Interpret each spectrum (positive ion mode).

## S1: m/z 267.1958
major, > 30 % at m/z 67.0546 [C5H7+]; 69.0702 [C5H9+]; 81.0701 [C6H9+]; 83.0857 [C6H11+]; 93.0700 [C7H9+]; 95.0856 [C7H11+]; 107.0856 [C8H11+]; 109.1012 [C8H13+]; 119.0857 [C9H11+]; 121.1013 [C9H13+]; 133.1011 [C10H13+]; 135.1168 [C10H15+]; 147.1169 [C11H15+]; 249.1854 [C16H25O2+ (loss of H2O)].
Annotation?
Composition C16H27O3+; not identified further. Retention time: 4.8 min.

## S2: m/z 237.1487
major, > 30 % at m/z 107.0492 [C7H7O+]; 121.0648 [C8H9O+]; 167.0704 [C9H11O3+ (loss of C5H10)]; 219.1382 [C14H19O2+ (loss of H2O)]; 237.1483 [C14H21O3+ (precursor)].
moderate, 5–30 % at m/z 67.0546 [C5H7+]; 81.0701 [C6H9+]; 93.0700 [C7H9+]; 95.0856 [C7H11+]; 107.0856 [C8H11+]; 109.1012 [C8H13+]; 159.1170 [C12H15+ (loss of C2H6O3)]; 177.1275 [C12H17O+ (loss of C2H4O2)]; 191.1432 [C13H19O+ (loss of CH2O2)].
Identity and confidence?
Likely formula C14H20O3 ([M+H]+, ion C14H21O3+). Retention time: 4.8 min.

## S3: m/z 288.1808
major, > 30 % at m/z 88.0394 [C3H6NO2+]; 134.0449 [C4H8NO4+]; 228.1420.
moderate, 5–30 % at m/z 57.0704 [C4H9+]; 71.0859 [C5H11+]; 74.0239 [C2H4NO2+]; 81.0701 [C6H9+]; 84.0447 [C4H6NO+]; 95.0857 [C7H11+]; 102.0010; 116.0343 [C4H6NO3+]; 153.1276 [C10H17O+]; 155.1434 [C10H19O+]; 252.1415.
What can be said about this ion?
Likely formula C14H25NO5 ([M+H]+, ion C14H26NO5+). Retention time: 4.8 min.
Chance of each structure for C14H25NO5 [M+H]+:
  Asp-C10:0, CCCCCCCCCC(=O)NC(CC(=O)O)C(=O)O (30%)
  something else (70%)

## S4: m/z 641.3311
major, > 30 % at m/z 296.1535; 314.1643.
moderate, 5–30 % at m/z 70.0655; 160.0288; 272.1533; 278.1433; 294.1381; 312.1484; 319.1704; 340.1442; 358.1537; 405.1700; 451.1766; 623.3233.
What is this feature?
Unassigned. Retention time: 4.8 min.

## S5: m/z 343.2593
major, > 30 % at m/z 84.0809 [C5H10N+]; 126.0915 [C7H12NO+].
moderate, 5–30 % at m/z 143.1180 [C7H15N2O+]; 189.1236 [C8H17N2O3+]; 230.0451; 297.1233.
minor, ≤ 5 % at m/z 95.0856; 130.0500; 130.0863; 144.0812; 229.0621; 277.0490; 325.0167; 325.2490.
What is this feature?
Likely formula C18H34N2O4 ([M+H]+, ion C18H35N2O4+). Retention time: 4.9 min.
Chance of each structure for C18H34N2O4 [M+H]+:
  CCCCCCCCCC(=O)NC(CCCCNC(C)=O)C(=O)O (in silico) (17%)
  CCCCCCCCCC(=O)NCCCCC(NC(C)=O)C(=O)O (in silico) (6%)
  something else (77%)

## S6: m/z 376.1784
major, > 30 % at m/z 122.0271 [C3H8NO2S+]; 130.0500 [C5H8NO3+]; 162.0221 [C5H8NO3S+]; 164.0377 [C5H10NO3S+]; 270.1525 [C14H24NO2S+]; 316.1580 [C15H26NO4S+ (loss of C2H4O2)].
moderate, 5–30 % at m/z 74.0062 [C2H4NS+]; 76.0219 [C2H6NS+]; 88.0394 [C3H6NO2+]; 118.0322 [C4H8NOS+]; 146.0272 [C5H8NO2S+]; 149.1328 [C11H17+]; 177.1275 [C12H17O+]; 195.1380 [C12H19O2+].
Which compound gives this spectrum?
Likely formula C17H29NO6S ([M+H]+, ion C17H30NO6S+). Retention time: 4.9 min.
Chance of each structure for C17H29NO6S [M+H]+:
  CC(=O)NC(CSC1CC(=O)OC1CCCCCCC(C)O)C(=O)O (in silico) (12%)
  something else (88%)

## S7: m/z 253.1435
major, > 30 % at m/z 235.1332 [C14H19O3+ (loss of H2O)].
moderate, 5–30 % at m/z 71.0859 [C5H11+]; 99.0805 [C6H11O+]; 119.0492 [C8H7O+]; 123.0441 [C7H7O2+]; 137.0598 [C8H9O2+]; 151.0754 [C9H11O2+]; 179.1068 [C11H15O2+ (loss of C3H6O2)]; 207.1382 [C13H19O2+ (loss of CH2O2)]; 253.1435 [C14H21O4+ (precursor)].
minor, ≤ 5 % at m/z 81.0337; 91.0543; 109.0649; 217.1227.
What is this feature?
Likely formula C14H20O4 ([M+H]+, ion C14H21O4+). Retention time: 4.9 min.

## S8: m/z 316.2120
major, > 30 % at m/z 98.0601 [C5H8NO+]; 116.0707 [C5H10NO2+]; 144.0656 [C6H10NO3+]; 162.0762 [C6H12NO4+ from *NC(CCCC(=O)O)C(=O)O].
moderate, 5–30 % at m/z 71.0859 [C5H11+ from *CCCCC].
minor, ≤ 5 % at m/z 57.0704 [C4H9+ from *CCCC]; 81.0701 [C6H9+]; 85.1013 [C6H13+ from *CCCCCC]; 95.0856 [C7H11+]; 155.1432 [C10H19O+ from *C(=O)CCCCCCCCC]; 270.2068 [C15H28NO3+ (loss of CH2O2)].
Identity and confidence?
Neutral formula C16H29NO5 ([M+H]+); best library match aminoadipic-acid-C10:0, SMILES CCCCCCCCCC(=O)NC(CCCC(=O)O)C(=O)O. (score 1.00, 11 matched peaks). Retention time: 4.9 min.

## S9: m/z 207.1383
major, > 30 % at m/z 151.0753 [C9H11O2+ (loss of C4H8)]; 189.1639; 207.1379 [C13H19O2+ (precursor)].
moderate, 5–30 % at m/z 67.0546 [C5H7+]; 71.0859 [C5H11+]; 81.0701 [C6H9+]; 91.0541 [C7H7+]; 93.0700 [C7H9+]; 95.0856 [C7H11+]; 105.0699 [C8H9+]; 119.0857 [C9H11+ (loss of C4H8O2)]; 123.0443 [C7H7O2+ (loss of C6H12)]; 133.1012 [C10H13+ (loss of C3H6O2)]; 147.1170 [C11H15+ (loss of C2H4O2)].
Annotation?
Composition C13H19O2+; not identified further. Retention time: 5.0 min.

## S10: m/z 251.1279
major, > 30 % at m/z 135.0441 [C8H7O2+]; 205.1225 [C13H17O2+ (loss of CH2O2)]; 251.1281 [C14H19O4+ (precursor)].
moderate, 5–30 % at m/z 57.0704 [C4H9+]; 67.0546 [C5H7+]; 71.0859 [C5H11+]; 81.0701 [C6H9+]; 95.0856 [C7H11+]; 99.0805 [C6H11O+]; 149.0598 [C9H9O2+].
minor, ≤ 5 % at m/z 79.0544 [C6H7+]; 121.0649 [C8H9O+]; 121.1012 [C9H13+]; 135.1169 [C10H15+].
Which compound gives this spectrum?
Likely formula C14H18O4 ([M+H]+, ion C14H19O4+). Retention time: 5.0 min.

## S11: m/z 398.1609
major, > 30 % at m/z 186.0197; 398.1613 [C17H29NNaO6S+ (precursor)].
moderate, 5–30 % at m/z 152.0320 [C5H7NNaO3+]; 235.1308 [C12H20NaO3+]; 269.1185 [C12H22NaO3S+]; 356.1505 [C15H27NNaO5S+ (loss of C2H2O)].
minor, ≤ 5 % at m/z 108.0422; 126.9825 [C3H4NaO2S+]; 144.0091; 267.1028 [C12H20NaO3S+]; 310.1438; 311.1302; 338.1397 [C15H25NNaO4S+ (loss of C2H4O2)]; 380.1502.
Best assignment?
Likely formula C17H29NO6S ([M+Na]+, ion C17H29NNaO6S+). Retention time: 5.0 min.
Chance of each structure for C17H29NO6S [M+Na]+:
  CC(=O)NC(CSC1CC(=O)OC1CCCCCCC(C)O)C(=O)O (in silico) (7%)
  CC(=O)NC(CSC1CC(=O)OC(CCCCCC(C)O)C1)C(=O)O (in silico) (3%)
  something else (90%)

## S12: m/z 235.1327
major, > 30 % at m/z 71.0859 [C5H11+]; 99.0805 [C6H11O+]; 123.0441 [C7H7O2+]; 151.1119 [C10H15O+ (loss of C4H4O2)]; 207.1388 [C13H19O2+ (loss of CO)]; 235.1327 [C14H19O3+ (precursor)].
moderate, 5–30 % at m/z 55.0184 [C3H3O+]; 81.0337 [C5H5O+]; 81.0701 [C6H9+]; 95.0492 [C6H7O+]; 119.0492 [C8H7O+]; 137.0598 [C8H9O2+ (loss of C6H10O)]; 151.0756 [C9H11O2+ (loss of C5H8O)]; 179.1069 [C11H15O2+ (loss of C3H4O)].
Annotation?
Level 4: C14H19O3+. Retention time: 5.0 min.

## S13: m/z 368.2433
major, > 30 % at m/z 84.0446 [C4H6NO+]; 102.0550 [C4H8NO2+]; 130.0500 [C5H8NO3+]; 148.0605 [C5H10NO4+].
moderate, 5–30 % at m/z 67.0546 [C5H7+]; 81.0701 [C6H9+]; 95.0856 [C7H11+]; 109.1013 [C8H13+]; 119.0857 [C9H11+]; 121.1015 [C9H13+]; 133.1012 [C10H13+]; 203.1799 [C15H23+]; 221.1901 [C15H25O+]; 368.2484.
Annotation?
Likely formula C20H33NO5 ([M+H]+, ion C20H34NO5+). Retention time: 5.1 min.

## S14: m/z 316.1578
major, > 30 % at m/z 95.0857 [C7H11+]; 109.1013 [C8H13+]; 122.0271 [C3H8NO2S+]; 130.0501 [C5H8NO3+]; 132.0115 [C4H6NO2S+]; 148.0606 [C5H10NO4+]; 149.1327 [C11H17+]; 177.1276 [C12H17O+]; 316.1581 [C15H26NO4S+ (precursor)].
moderate, 5–30 % at m/z 81.0701 [C6H9+]; 84.0446 [C4H6NO+]; 93.0700 [C7H9+]; 102.0551 [C4H8NO2+]; 270.1524 [C14H24NO2S+ (loss of CH2O2)].
What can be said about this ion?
Composition C15H26NO4S+; not identified further. Retention time: 5.1 min.

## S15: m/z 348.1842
major, > 30 % at m/z 76.0218 [C2H6NS+]; 83.0858 [C6H11+]; 118.0322 [C4H8NOS+]; 146.0273 [C5H8NO2S+]; 167.1431 [C11H19O+]; 242.1577 [C13H24NOS+].
moderate, 5–30 % at m/z 55.0185 [C3H3O+]; 69.0702 [C5H9+]; 130.0500 [C5H8NO3+]; 136.0616; 149.1326 [C11H17+]; 284.1678 [C15H26NO2S+ (loss of CH2O2 + H2O)]; 302.1786 [C15H28NO3S+ (loss of CH2O2)]; 348.1805 [C16H30NO5S+ (precursor)].
What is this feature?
Likely formula C16H29NO5S ([M+H]+, ion C16H30NO5S+). Retention time: 5.1 min.

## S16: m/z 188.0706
major, > 30 % at m/z 160.0759 [C10H10NO+ (loss of CO)]; 188.0708 [C11H10NO2+ (precursor)].
moderate, 5–30 % at m/z 130.0653 [C9H8N+ (loss of C2H2O2)]; 145.0523; 160.1117; 174.0551 [C10H8NO2+ (loss of CH2)].
minor, ≤ 5 % at m/z 117.0573; 132.0807; 144.0446; 146.0604; 156.0445.
Annotation?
Composition C11H10NO2+; not identified further. Retention time: 5.1 min.

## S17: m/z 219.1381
major, > 30 % at m/z 135.0441 [C8H7O2+ (loss of C6H12)]; 219.1381 [C14H19O2+ (precursor)].
moderate, 5–30 % at m/z 79.0544 [C6H7+]; 93.0699 [C7H9+]; 107.0492 [C7H7O+]; 107.0856 [C8H11+]; 113.0598 [C6H9O2+]; 117.0699 [C9H9+]; 131.0856 [C10H11+ (loss of C4H8O2)]; 149.0598 [C9H9O2+ (loss of C5H10)]; 159.1170 [C12H15+ (loss of C2H4O2)]; 173.1326 [C13H17+ (loss of CH2O2)]; 191.1432 [C13H19O+ (loss of CO)].
minor, ≤ 5 % at m/z 201.1275 [C14H17O+ (loss of H2O)].
Annotation?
Composition C14H19O2+; not identified further. Retention time: 5.1 min.

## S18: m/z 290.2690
major, > 30 % at m/z 242.2480 [C15H32NO+ (loss of CH4O2)]; 272.0378; 290.2692 [C16H36NO3+ (precursor)].
moderate, 5–30 % at m/z 56.0500 [C3H6N+]; 74.0603 [C3H8NO+]; 88.0758 [C4H10NO+]; 122.0812 [C4H12NO3+]; 257.0142.
minor, ≤ 5 % at m/z 57.0704 [C4H9+]; 58.0656 [C3H8N+]; 71.0859 [C5H11+]; 118.0863 [C5H12NO2+]; 272.2585 [C16H34NO2+ (loss of H2O)]; 275.0246.
Annotation?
Composition C16H36NO3+; not identified further. Class: Organonitrogen compounds. Retention time: 5.1 min.
Chance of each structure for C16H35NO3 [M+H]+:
  N,N-bis(2-hydroxyethyl)dodecan-1-amine oxide, CCCCCCCCCCCC[N+]([O-])(CCO)CCO (49%)
  something else (51%)

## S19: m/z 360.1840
major, > 30 % at m/z 118.0322 [C4H8NOS+]; 122.0271 [C3H8NO2S+]; 130.0500 [C5H8NO3+]; 179.1431 [C12H19O+].
moderate, 5–30 % at m/z 76.0218 [C2H6NS+]; 81.0700 [C6H9+]; 84.0446 [C4H6NO+]; 88.0393 [C3H6NO2+]; 95.0493 [C6H7O+]; 95.0856 [C7H11+]; 146.0270 [C5H8NO2S+]; 161.1328 [C12H17+]; 164.0376 [C5H10NO3S+]; 254.1578 [C14H24NOS+].
Which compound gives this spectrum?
Likely formula C17H29NO5S ([M+H]+, ion C17H30NO5S+). Retention time: 5.1 min.
Chance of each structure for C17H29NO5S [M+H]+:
  CCCCCCCC=CC(CC(=O)O)SCC(NC(C)=O)C(=O)O (in silico) (10%)
  CCCCCCCCC1OC(=O)CC1SCC(NC(C)=O)C(=O)O (in silico) (3%)
  something else (87%)

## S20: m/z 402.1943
major, > 30 % at m/z 122.0271 [C3H8NO2S+]; 164.0377 [C5H10NO3S+].
moderate, 5–30 % at m/z 69.0702 [C5H9+]; 76.0218 [C2H6NS+]; 113.0232 [C5H5O3+]; 118.0322 [C4H8NOS+]; 119.0854 [C9H11+]; 130.0501 [C5H8NO3+]; 133.1012 [C10H13+]; 146.0277 [C5H8NO2S+]; 161.1328 [C12H17+]; 175.1483 [C13H19+]; 221.1541 [C14H21O2+]; 239.1648 [C14H23O3+].
Annotation?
Composition C19H32NO6S+; not identified further. Retention time: 5.1 min.

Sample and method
Study organism: Bacteria
Instrument: Q Exactive
Preparation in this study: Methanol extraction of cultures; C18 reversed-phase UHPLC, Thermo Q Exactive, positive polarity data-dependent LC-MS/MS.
Sample metadata: strain: JB182; treatment: iron added
Data set: Cheese culture extracts 20190516
Keywords: cheese, bacteria, siderophore
Accession: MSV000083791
